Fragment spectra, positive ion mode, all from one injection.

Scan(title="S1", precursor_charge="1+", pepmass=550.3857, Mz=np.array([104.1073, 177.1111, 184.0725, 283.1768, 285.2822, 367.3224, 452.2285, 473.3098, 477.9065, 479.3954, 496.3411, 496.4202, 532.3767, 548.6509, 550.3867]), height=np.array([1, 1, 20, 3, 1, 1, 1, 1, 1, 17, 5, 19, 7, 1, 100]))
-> Lipid: LPC 20:1 (C28H56NO7P, [M+H]+). It comes off at 2.6 min.

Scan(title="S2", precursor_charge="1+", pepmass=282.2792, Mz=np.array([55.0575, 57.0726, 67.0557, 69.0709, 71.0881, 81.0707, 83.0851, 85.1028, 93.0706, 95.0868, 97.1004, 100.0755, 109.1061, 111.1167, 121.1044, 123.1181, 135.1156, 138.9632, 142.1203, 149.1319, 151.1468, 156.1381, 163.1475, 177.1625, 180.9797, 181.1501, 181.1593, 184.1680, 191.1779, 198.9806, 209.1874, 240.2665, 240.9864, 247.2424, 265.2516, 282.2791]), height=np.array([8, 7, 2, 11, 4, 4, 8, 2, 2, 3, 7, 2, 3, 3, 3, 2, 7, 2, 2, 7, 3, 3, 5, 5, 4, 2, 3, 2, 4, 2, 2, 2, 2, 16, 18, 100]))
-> Likely formula C18H35NO ([M+H]+, ion C18H36NO+). It comes off at 2.7 min.

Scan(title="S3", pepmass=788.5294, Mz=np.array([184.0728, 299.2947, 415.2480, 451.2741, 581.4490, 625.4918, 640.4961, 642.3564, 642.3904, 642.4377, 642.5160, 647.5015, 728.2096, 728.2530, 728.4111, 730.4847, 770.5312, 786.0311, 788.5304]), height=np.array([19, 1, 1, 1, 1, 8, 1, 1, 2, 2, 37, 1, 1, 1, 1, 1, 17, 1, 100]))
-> No annotation. It comes off at 2.9 min.

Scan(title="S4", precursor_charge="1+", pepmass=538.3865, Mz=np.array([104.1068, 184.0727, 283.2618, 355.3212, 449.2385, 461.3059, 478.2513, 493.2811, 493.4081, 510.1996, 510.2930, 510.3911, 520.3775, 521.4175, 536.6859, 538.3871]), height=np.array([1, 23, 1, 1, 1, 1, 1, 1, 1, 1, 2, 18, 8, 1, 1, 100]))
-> Level 3: LPC 19:0 | C27H56NO7P | [M+H]+. It comes off at 2.9 min.

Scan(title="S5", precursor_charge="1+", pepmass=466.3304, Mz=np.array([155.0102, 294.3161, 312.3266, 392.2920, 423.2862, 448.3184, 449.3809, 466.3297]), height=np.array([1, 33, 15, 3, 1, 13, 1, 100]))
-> Ion formula C23H49NO6P+; adduct and structure open. Class: Glycerophospholipids. It comes off at 2.9 min.

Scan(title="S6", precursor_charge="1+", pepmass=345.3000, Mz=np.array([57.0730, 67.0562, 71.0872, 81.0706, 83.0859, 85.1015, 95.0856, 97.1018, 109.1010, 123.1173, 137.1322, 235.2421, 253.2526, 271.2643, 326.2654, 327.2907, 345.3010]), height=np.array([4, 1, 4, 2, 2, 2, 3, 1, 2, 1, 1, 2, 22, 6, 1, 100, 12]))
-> Ion formula C20H41O4+; adduct and structure open. It comes off at 3.2 min.

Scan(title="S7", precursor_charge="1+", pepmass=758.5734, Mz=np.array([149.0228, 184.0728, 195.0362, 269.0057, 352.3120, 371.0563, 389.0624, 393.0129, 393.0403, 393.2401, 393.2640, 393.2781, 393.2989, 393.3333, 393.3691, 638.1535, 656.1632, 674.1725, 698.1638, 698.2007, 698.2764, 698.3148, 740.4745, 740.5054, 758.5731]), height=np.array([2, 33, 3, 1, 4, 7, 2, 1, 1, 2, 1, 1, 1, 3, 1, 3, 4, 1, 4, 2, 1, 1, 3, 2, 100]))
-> Lipid: PC 34:2 (C42H80NO8P, [M+H]+). It comes off at 3.2 min.

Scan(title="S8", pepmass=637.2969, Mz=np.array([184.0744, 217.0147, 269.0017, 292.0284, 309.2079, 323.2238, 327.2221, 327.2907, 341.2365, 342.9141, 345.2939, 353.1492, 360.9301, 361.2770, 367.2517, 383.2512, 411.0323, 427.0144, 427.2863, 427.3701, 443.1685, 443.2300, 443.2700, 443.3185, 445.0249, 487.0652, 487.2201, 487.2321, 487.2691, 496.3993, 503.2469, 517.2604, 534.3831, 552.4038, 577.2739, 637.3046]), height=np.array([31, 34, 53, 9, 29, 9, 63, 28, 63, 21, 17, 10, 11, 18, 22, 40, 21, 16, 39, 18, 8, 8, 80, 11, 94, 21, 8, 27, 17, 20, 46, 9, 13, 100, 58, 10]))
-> Unknown. It comes off at 3.2 min.

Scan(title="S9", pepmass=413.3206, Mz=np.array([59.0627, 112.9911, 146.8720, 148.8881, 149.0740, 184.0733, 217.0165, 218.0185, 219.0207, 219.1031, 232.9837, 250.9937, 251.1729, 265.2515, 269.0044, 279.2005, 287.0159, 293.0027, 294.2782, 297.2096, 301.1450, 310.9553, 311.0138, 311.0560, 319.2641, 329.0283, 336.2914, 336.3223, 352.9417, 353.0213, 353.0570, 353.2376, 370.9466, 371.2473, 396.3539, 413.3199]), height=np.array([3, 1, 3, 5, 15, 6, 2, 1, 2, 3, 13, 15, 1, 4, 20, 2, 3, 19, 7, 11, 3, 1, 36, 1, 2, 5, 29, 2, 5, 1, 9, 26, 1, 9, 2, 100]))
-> No confident match or formula. It comes off at 3.3 min.

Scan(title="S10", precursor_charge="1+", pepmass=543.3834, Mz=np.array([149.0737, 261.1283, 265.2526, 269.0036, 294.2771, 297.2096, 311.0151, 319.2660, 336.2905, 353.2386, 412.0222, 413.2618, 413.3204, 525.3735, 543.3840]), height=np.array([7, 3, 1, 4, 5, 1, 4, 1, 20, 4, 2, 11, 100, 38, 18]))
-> Likely formula C29H54N2O5S ([M+H]+, ion C29H55N2O5S+). Class: Fatty Acyls. It comes off at 3.3 min.
Possible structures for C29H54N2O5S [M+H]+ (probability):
CCCCCCCCC=CCCCCCCCC(=O)SCCNC(=O)CCNC(=O)C(O)C(C)(C)CO (in silico) 17%
none of these 83%

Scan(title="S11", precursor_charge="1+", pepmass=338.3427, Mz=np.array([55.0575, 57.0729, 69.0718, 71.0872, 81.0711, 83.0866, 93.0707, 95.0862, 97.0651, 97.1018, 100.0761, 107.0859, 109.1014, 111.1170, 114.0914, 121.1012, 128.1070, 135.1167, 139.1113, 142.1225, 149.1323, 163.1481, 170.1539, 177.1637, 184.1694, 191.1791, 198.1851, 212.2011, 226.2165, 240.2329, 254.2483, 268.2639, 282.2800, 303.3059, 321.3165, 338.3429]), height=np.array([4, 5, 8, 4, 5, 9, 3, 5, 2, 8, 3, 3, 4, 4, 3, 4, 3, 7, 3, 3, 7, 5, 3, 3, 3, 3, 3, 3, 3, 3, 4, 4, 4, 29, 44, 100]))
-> Ion formula C22H44NO+; adduct and structure open. Class: Fatty Acyls. It comes off at 4.5 min.

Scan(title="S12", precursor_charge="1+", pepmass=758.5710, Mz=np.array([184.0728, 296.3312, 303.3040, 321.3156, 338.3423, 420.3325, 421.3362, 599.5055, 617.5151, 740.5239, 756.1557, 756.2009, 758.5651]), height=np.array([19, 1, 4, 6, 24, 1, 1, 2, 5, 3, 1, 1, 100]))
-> PC 34:2, C42H80NO8P, [M+H]+; phosphatidylcholine by its class-specific fragments. It comes off at 4.5 min.

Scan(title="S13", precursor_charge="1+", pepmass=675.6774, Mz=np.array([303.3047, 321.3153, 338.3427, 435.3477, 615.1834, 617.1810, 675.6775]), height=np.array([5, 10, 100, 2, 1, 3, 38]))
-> Ion formula C44H87N2O2+; adduct and structure open. It comes off at 4.5 min.

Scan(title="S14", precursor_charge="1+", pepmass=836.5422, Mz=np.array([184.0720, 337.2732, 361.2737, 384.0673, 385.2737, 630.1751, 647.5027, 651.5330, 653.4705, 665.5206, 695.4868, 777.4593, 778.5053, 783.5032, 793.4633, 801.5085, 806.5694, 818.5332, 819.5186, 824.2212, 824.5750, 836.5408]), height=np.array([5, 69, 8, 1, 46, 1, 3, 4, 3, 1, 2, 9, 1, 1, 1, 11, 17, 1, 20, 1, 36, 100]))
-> Likely formula C46H75O10P ([M+NH4]+, ion C46H79NO10P+). It comes off at 4.6 min.

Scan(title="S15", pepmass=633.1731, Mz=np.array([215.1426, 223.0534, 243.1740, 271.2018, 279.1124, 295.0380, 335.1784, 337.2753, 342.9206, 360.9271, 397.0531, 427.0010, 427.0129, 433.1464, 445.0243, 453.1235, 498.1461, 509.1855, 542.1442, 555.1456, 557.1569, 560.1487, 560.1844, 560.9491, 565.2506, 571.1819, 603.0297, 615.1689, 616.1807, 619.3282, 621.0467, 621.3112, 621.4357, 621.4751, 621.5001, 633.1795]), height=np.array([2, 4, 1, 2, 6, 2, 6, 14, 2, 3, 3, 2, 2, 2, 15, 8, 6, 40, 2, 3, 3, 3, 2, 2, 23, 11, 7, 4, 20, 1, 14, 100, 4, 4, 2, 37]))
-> No annotation. It comes off at 4.7 min.

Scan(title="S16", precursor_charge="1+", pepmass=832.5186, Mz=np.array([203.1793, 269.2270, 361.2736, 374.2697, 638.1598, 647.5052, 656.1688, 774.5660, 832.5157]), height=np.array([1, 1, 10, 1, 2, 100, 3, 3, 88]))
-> Ion formula C46H75NO10P+; adduct and structure open. It comes off at 4.9 min.

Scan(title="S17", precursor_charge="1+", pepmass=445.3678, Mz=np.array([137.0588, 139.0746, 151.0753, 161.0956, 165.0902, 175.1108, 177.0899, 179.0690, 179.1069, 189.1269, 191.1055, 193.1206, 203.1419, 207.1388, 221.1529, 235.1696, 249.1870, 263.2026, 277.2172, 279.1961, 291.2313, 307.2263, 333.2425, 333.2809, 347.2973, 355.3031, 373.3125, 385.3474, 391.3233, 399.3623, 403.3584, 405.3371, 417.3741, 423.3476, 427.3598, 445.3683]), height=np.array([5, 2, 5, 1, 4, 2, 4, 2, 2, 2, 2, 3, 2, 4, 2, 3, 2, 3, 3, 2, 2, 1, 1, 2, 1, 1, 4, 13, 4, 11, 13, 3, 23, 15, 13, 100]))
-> Ion formula C29H49O3+; adduct and structure open. It comes off at 4.9 min.
Possible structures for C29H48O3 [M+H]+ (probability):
CC(=O)Oc1cc(C)c2c(c1)CCC(C)(CCCC(C)CCCC(C)CCCC(C)C)O2 17%
CC(=CCC1=C(C)C(=O)C2(C)OC2(C)C1=O)CCCC(C)CCCC(C)CCCC(C)C 5%
Cc1c(C)c2c(c(C)c1O)CC(=O)C(C)(CCCC(C)CCCC(C)CCCC(C)C)O2 3%
none of these 75%

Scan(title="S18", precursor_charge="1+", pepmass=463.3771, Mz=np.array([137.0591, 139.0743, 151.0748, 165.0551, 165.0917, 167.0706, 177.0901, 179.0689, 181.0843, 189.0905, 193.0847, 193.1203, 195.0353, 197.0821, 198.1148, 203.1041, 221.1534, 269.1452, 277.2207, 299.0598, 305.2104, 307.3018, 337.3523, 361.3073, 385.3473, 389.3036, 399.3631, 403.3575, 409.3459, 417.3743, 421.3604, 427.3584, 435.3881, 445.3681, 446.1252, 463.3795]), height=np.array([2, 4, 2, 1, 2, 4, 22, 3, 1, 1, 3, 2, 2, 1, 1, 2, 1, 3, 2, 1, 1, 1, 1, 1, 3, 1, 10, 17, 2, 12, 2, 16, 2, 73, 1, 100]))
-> Ion formula C29H51O4+; adduct and structure open. It comes off at 5.0 min.

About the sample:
Organism: Rattus norvegicus
Preparation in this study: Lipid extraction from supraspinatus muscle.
This injection: time: 30 days after surgery; material: supraspinatus muscle; setting: right shoulder; health: rotator cuff tear
Title: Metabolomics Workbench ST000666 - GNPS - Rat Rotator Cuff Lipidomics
